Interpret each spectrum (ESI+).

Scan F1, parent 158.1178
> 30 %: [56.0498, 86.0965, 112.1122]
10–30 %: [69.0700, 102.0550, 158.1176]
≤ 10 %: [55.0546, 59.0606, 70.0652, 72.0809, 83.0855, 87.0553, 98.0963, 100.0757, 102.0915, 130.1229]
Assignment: C8H16NO2+; most likely C8H15NO2 as [M+H]+. No structure assigned. Likely class: Carboxylic acids and derivatives. Retention 9.9 min.
Peak assignments: 158.1176 = C8H16NO2+ (precursor) | 130.1229 = C7H16NO+ | 112.1122 = C7H14N+ | 102.0550 = C4H8NO2+ | 86.0965 = C5H12N+ | 70.0652 = C4H8N+ | 69.0700 = C5H9+ | 56.0498 = C3H6N+
Ranked candidates for C8H15NO2 [M+H]+: 2-(ethenylamino)-4-methylpentanoic acid, C=CNC(CC(C)C)C(=O)O 0.13 | 2-methyl-4-(2-methylpropyl)-1,3-oxazolidin-5-one, CC(C)CC1NC(C)OC1=O 0.04 | other 0.83

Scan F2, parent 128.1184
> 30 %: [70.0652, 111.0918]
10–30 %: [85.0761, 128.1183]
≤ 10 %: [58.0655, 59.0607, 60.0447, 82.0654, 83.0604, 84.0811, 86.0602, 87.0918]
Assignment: The ion is C6H14N3+. Retention 9.9 min.
Peak assignments: 128.1183 = C6H14N3+ (precursor) | 111.0918 = C6H11N2+ | 85.0761 = C4H9N2+ | 70.0652 = C4H8N+ | 59.0607 = C2H7N2+
Ranked candidates for C6H13N3 [M+H]+: 2-(2-methyl-4,5-dihydroimidazol-1-yl)ethanamine, CC1=NCCN1CCN 0.10 | other 0.90

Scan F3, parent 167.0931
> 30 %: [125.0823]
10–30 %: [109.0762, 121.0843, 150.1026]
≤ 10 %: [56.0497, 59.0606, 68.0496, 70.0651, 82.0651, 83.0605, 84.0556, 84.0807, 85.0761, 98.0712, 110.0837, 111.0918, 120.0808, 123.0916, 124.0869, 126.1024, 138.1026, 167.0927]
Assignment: C7H11N4O+; most likely C7H10N4O as [M+H]+. No structure assigned. Retention 9.8 min.
Peak assignments: 167.0927 = C7H11N4O+ (precursor) | 125.0823 = C5H9N4+ | 124.0869 = C6H10N3+ | 109.0762 = C6H9N2+ | 85.0761 = C4H9N2+ | 83.0605 = C4H7N2+ | 59.0606 = C2H7N2+ | 56.0497 = C3H6N+
Ranked candidates for C7H10N4O [M+H]+: CC(=O)Nc1nc(C)nc(C)n1 (in silico) 0.09 | CC(=O)Nc1nnc(C)c(C)n1 (in silico) 0.05 | N-(4-amino-2-methylpyrimidin-5-yl)acetamide, CC(=O)Nc1cnc(C)nc1N 0.04 | other 0.82

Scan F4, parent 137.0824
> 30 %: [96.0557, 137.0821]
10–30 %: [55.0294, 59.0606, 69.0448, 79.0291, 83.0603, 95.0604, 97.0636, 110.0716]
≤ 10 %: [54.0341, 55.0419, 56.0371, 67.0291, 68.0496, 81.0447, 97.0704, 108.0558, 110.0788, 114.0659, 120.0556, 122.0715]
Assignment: The ion is C6H9N4+. Retention 9.9 min.
Peak assignments: 137.0821 = C6H9N4+ (precursor) | 120.0556 = C6H6N3+ | 110.0716 = C5H8N3+ | 96.0557 = C4H6N3+ | 95.0604 = C5H7N2+ | 83.0603 = C4H7N2+ | 81.0447 = C4H5N2+ | 79.0291 = C4H3N2+ | 69.0448 = C3H5N2+ | 67.0291 = C3H3N2+ | 59.0606 = C2H7N2+ | 55.0294 = C2H3N2+ | 54.0341 = C3H4N+

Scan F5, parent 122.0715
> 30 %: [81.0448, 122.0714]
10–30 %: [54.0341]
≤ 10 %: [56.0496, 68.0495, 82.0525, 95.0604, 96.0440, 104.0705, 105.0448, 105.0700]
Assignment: The ion is C6H8N3+. Retention 9.8 min.
Peak assignments: 122.0714 = C6H8N3+ (precursor) | 105.0448 = C6H5N2+ | 95.0604 = C5H7N2+ | 81.0448 = C4H5N2+ | 68.0495 = C4H6N+ | 54.0341 = C3H4N+

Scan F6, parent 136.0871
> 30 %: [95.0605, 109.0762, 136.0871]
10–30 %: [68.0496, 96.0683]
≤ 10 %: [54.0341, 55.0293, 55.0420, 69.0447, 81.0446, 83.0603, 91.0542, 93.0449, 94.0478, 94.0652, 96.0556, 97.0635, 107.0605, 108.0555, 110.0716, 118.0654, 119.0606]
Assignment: The ion is C7H10N3+. Retention 9.9 min.
Peak assignments: 136.0871 = C7H10N3+ (precursor) | 119.0606 = C7H7N2+ | 110.0716 = C5H8N3+ | 109.0762 = C6H9N2+ | 108.0555 = C5H6N3+ | 107.0605 = C6H7N2+ | 96.0556 = C4H6N3+ | 95.0605 = C5H7N2+ | 83.0603 = C4H7N2+ | 81.0446 = C4H5N2+ | 69.0447 = C3H5N2+ | 68.0496 = C4H6N+ | 54.0341 = C3H4N+

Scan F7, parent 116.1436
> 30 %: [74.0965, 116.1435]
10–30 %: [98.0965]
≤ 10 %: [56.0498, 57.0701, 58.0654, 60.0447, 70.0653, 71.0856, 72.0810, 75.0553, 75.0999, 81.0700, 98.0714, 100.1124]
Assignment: C7H18N+; most likely C7H17N as [M+H]+. No structure assigned. Retention 9.9 min.
Peak assignments: 116.1435 = C7H18N+ (precursor) | 74.0965 = C4H12N+ | 72.0810 = C4H10N+
Ranked candidates for C7H17N [M+H]+: N,N-diethylpropan-2-amine, CCN(CC)C(C)C 0.10 | CCCN(CC)CC 0.06 | other 0.84

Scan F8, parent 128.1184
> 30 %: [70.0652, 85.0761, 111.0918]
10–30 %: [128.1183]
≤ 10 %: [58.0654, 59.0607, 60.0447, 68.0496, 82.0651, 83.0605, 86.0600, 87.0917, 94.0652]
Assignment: The ion is C6H14N3+. Retention 9.8 min.
Peak assignments: 128.1183 = C6H14N3+ (precursor) | 111.0918 = C6H11N2+ | 85.0761 = C4H9N2+ | 70.0652 = C4H8N+ | 59.0607 = C2H7N2+
Ranked candidates for C6H13N3 [M+H]+: 2-(2-methyl-4,5-dihydroimidazol-1-yl)ethanamine, CC1=NCCN1CCN 0.10 | other 0.90

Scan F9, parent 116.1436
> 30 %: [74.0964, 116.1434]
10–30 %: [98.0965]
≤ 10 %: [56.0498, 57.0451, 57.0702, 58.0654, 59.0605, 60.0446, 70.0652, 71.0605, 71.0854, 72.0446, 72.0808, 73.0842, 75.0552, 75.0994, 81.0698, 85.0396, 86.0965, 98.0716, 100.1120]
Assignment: C7H18N+; most likely C7H17N as [M+H]+. No structure assigned. Retention 9.8 min.
Peak assignments: 116.1434 = C7H18N+ (precursor) | 100.1120 = C6H14N+ | 74.0964 = C4H12N+ | 72.0808 = C4H10N+ | 58.0654 = C3H8N+
Ranked candidates for C7H17N [M+H]+: N,N-diethylpropan-2-amine, CCN(CC)C(C)C 0.10 | CCCN(CC)CC 0.06 | other 0.84

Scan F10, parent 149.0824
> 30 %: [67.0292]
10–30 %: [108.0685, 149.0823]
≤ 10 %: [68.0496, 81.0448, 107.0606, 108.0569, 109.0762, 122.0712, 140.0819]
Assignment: The ion is C7H9N4+. Retention 9.9 min.
Peak assignments: 149.0823 = C7H9N4+ (precursor) | 122.0712 = C6H8N3+ | 108.0685 = C6H8N2+• | 67.0292 = C3H3N2+

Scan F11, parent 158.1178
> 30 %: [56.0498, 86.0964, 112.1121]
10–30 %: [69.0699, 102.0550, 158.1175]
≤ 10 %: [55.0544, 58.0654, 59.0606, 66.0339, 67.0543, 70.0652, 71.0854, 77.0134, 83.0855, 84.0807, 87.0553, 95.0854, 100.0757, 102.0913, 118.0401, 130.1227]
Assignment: C8H16NO2+; most likely C8H15NO2 as [M+H]+. No structure assigned. Likely class: Carboxylic acids and derivatives. Retention 9.9 min.
Peak assignments: 158.1175 = C8H16NO2+ (precursor) | 130.1227 = C7H16NO+ | 112.1121 = C7H14N+ | 102.0550 = C4H8NO2+ | 86.0964 = C5H12N+ | 70.0652 = C4H8N+ | 69.0699 = C5H9+ | 56.0498 = C3H6N+
Ranked candidates for C8H15NO2 [M+H]+: 2-(ethenylamino)-4-methylpentanoic acid, C=CNC(CC(C)C)C(=O)O 0.13 | 2-methyl-4-(2-methylpropyl)-1,3-oxazolidin-5-one, CC(C)CC1NC(C)OC1=O 0.04 | other 0.83

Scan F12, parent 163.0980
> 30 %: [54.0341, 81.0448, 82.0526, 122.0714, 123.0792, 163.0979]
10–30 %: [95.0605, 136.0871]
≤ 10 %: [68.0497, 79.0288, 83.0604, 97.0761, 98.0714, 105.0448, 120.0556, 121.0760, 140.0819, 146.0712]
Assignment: The ion is C8H11N4+. Retention 9.9 min.
Peak assignments: 163.0979 = C8H11N4+ (precursor) | 136.0871 = C7H10N3+ | 123.0792 = C6H9N3+• | 122.0714 = C6H8N3+ | 97.0761 = C5H9N2+ | 95.0605 = C5H7N2+ | 81.0448 = C4H5N2+ | 54.0341 = C3H4N+

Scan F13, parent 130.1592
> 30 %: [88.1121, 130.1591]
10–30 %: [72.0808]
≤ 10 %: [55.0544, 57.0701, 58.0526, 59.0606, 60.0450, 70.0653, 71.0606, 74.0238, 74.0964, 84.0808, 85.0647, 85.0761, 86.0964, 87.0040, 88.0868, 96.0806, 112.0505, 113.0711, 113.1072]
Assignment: The ion is C8H20N+. Retention 9.8 min.
Peak assignments: 130.1591 = C8H20N+ (precursor) | 88.1121 = C5H14N+ | 74.0964 = C4H12N+ | 72.0808 = C4H10N+ | 57.0701 = C4H9+

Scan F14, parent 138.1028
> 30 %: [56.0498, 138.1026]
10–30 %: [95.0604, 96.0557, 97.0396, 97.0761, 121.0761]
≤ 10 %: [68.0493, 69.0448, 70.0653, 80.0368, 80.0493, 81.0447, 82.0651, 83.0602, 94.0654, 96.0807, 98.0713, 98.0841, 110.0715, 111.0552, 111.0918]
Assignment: The ion is C7H12N3+. Retention 9.9 min.
Peak assignments: 138.1026 = C7H12N3+ (precursor) | 121.0761 = C7H9N2+ | 111.0918 = C6H11N2+ | 98.0713 = C4H8N3+ | 97.0761 = C5H9N2+ | 96.0807 = C6H10N+ | 96.0557 = C4H6N3+ | 95.0604 = C5H7N2+ | 94.0654 = C6H8N+ | 83.0602 = C4H7N2+ | 82.0651 = C5H8N+ | 81.0447 = C4H5N2+ | 80.0493 = C5H6N+ | 70.0653 = C4H8N+ | 69.0448 = C3H5N2+ | 68.0493 = C4H6N+ | 56.0498 = C3H6N+

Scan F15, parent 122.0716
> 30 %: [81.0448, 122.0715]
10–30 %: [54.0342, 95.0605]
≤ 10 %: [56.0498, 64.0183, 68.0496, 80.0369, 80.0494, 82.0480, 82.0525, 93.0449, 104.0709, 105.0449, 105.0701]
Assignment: The ion is C6H8N3+. Retention 9.9 min.
Peak assignments: 122.0715 = C6H8N3+ (precursor) | 105.0449 = C6H5N2+ | 95.0605 = C5H7N2+ | 81.0448 = C4H5N2+ | 68.0496 = C4H6N+ | 54.0342 = C3H4N+

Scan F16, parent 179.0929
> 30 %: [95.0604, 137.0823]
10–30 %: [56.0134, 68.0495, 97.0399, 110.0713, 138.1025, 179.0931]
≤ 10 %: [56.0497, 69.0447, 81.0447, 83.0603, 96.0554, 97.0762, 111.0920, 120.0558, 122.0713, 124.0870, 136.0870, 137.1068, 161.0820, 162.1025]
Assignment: The ion is C8H11N4O+. Retention 9.8 min.
Peak assignments: 179.0931 = C8H11N4O+ (precursor) | 137.0823 = C6H9N4+ | 136.0870 = C7H10N3+ | 120.0558 = C6H6N3+ | 110.0713 = C5H8N3+ | 97.0762 = C5H9N2+ | 97.0399 = C4H5N2O+ | 96.0554 = C4H6N3+ | 95.0604 = C5H7N2+ | 69.0447 = C3H5N2+ | 68.0495 = C4H6N+ | 56.0134 = C2H2NO+

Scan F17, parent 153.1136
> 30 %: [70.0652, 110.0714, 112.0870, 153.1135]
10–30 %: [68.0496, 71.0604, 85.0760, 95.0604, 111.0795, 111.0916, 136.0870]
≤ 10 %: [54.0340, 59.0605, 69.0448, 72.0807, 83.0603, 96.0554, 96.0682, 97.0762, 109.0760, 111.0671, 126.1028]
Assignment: The ion is C7H13N4+. Retention 9.9 min.
Peak assignments: 153.1135 = C7H13N4+ (precursor) | 136.0870 = C7H10N3+ | 126.1028 = C6H12N3+ | 112.0870 = C5H10N3+ | 111.0916 = C6H11N2+ | 110.0714 = C5H8N3+ | 109.0760 = C6H9N2+ | 95.0604 = C5H7N2+ | 85.0760 = C4H9N2+ | 83.0603 = C4H7N2+ | 72.0807 = C4H10N+ | 71.0604 = C3H7N2+ | 70.0652 = C4H8N+ | 69.0448 = C3H5N2+ | 68.0496 = C4H6N+ | 59.0605 = C2H7N2+ | 54.0340 = C3H4N+

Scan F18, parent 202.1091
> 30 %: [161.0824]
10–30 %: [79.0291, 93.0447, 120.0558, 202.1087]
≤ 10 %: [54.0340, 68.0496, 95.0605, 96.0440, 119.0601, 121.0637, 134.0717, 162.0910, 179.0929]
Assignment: The ion is C10H12N5+. Retention 9.9 min.
Peak assignments: 202.1087 = C10H12N5+ (precursor) | 161.0824 = C8H9N4+ | 134.0717 = C7H8N3+ | 120.0558 = C6H6N3+ | 95.0605 = C5H7N2+ | 93.0447 = C5H5N2+ | 79.0291 = C4H3N2+ | 68.0496 = C4H6N+

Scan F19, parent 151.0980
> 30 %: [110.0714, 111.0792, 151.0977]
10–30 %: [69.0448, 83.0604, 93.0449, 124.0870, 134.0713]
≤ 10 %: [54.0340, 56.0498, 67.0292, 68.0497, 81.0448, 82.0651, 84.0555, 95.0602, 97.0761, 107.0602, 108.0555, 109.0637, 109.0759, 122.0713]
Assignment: The ion is C7H11N4+. Retention 9.9 min.
Peak assignments: 151.0977 = C7H11N4+ (precursor) | 134.0713 = C7H8N3+ | 124.0870 = C6H10N3+ | 122.0713 = C6H8N3+ | 110.0714 = C5H8N3+ | 109.0759 = C6H9N2+ | 93.0449 = C5H5N2+ | 83.0604 = C4H7N2+ | 82.0651 = C5H8N+ | 81.0448 = C4H5N2+ | 69.0448 = C3H5N2+ | 68.0497 = C4H6N+ | 67.0292 = C3H3N2+

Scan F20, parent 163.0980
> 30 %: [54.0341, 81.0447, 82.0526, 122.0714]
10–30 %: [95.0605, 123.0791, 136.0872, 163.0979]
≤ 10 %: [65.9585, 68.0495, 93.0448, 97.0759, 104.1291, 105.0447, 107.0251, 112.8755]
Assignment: The ion is C8H11N4+. Retention 9.8 min.
Peak assignments: 163.0979 = C8H11N4+ (precursor) | 136.0872 = C7H10N3+ | 123.0791 = C6H9N3+• | 122.0714 = C6H8N3+ | 95.0605 = C5H7N2+ | 81.0447 = C4H5N2+ | 54.0341 = C3H4N+

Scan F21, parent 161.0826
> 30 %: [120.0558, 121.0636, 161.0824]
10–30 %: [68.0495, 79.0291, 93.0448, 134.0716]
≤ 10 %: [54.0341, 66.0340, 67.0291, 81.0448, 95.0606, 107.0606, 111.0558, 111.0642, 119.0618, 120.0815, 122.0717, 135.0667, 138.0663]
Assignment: The ion is C8H9N4+. Retention 9.9 min.
Peak assignments: 161.0824 = C8H9N4+ (precursor) | 135.0667 = C6H7N4+ | 134.0716 = C7H8N3+ | 121.0636 = C6H7N3+• | 120.0558 = C6H6N3+ | 107.0606 = C6H7N2+ | 95.0606 = C5H7N2+ | 93.0448 = C5H5N2+ | 81.0448 = C4H5N2+ | 79.0291 = C4H3N2+ | 68.0495 = C4H6N+ | 67.0291 = C3H3N2+ | 54.0341 = C3H4N+

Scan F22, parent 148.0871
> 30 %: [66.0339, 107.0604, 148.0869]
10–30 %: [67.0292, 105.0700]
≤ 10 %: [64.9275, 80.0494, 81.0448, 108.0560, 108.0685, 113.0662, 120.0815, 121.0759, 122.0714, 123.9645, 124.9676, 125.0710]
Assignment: The ion is C8H10N3+. Retention 9.9 min.
Peak assignments: 148.0869 = C8H10N3+ (precursor) | 107.0604 = C6H7N2+ | 80.0494 = C5H6N+ | 67.0292 = C3H3N2+ | 66.0339 = C4H4N+

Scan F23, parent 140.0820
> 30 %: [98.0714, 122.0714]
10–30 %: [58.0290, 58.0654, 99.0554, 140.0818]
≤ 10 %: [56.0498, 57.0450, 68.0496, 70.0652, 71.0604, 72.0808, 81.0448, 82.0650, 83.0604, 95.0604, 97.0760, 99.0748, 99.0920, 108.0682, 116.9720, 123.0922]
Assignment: C6H10N3O+; most likely C6H9N3O as [M+H]+. No structure assigned. Likely class: Organonitrogen compounds. Retention 9.9 min.
Peak assignments: 140.0818 = C6H10N3O+ (precursor) | 122.0714 = C6H8N3+ | 99.0554 = C4H7N2O+ | 98.0714 = C4H8N3+ | 97.0760 = C5H9N2+ | 95.0604 = C5H7N2+ | 83.0604 = C4H7N2+ | 82.0650 = C5H8N+ | 81.0448 = C4H5N2+ | 71.0604 = C3H7N2+ | 70.0652 = C4H8N+ | 58.0654 = C3H8N+ | 58.0290 = C2H4NO+ | 57.0450 = C2H5N2+ | 56.0498 = C3H6N+

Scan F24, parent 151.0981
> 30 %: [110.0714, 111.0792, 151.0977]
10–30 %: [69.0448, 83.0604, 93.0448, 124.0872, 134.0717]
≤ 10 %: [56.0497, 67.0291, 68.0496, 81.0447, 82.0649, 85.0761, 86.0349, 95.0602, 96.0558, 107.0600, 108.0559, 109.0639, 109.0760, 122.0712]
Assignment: The ion is C7H11N4+. Retention 9.9 min.
Peak assignments: 151.0977 = C7H11N4+ (precursor) | 134.0717 = C7H8N3+ | 124.0872 = C6H10N3+ | 122.0712 = C6H8N3+ | 110.0714 = C5H8N3+ | 109.0760 = C6H9N2+ | 93.0448 = C5H5N2+ | 83.0604 = C4H7N2+ | 81.0447 = C4H5N2+ | 69.0448 = C3H5N2+ | 68.0496 = C4H6N+ | 67.0291 = C3H3N2+ | 56.0497 = C3H6N+

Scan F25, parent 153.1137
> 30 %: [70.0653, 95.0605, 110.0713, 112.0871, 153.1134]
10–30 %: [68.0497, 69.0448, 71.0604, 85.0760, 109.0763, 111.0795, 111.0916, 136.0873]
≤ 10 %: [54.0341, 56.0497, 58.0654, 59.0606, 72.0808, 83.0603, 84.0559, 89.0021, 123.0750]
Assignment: The ion is C7H13N4+. Retention 9.9 min.
Peak assignments: 153.1134 = C7H13N4+ (precursor) | 136.0873 = C7H10N3+ | 112.0871 = C5H10N3+ | 111.0916 = C6H11N2+ | 110.0713 = C5H8N3+ | 109.0763 = C6H9N2+ | 95.0605 = C5H7N2+ | 85.0760 = C4H9N2+ | 84.0559 = C3H6N3+ | 83.0603 = C4H7N2+ | 71.0604 = C3H7N2+ | 70.0653 = C4H8N+ | 69.0448 = C3H5N2+ | 68.0497 = C4H6N+ | 59.0606 = C2H7N2+ | 54.0341 = C3H4N+

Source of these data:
Sample origin: Mus musculus
Acquired on: Q Exactive
Project: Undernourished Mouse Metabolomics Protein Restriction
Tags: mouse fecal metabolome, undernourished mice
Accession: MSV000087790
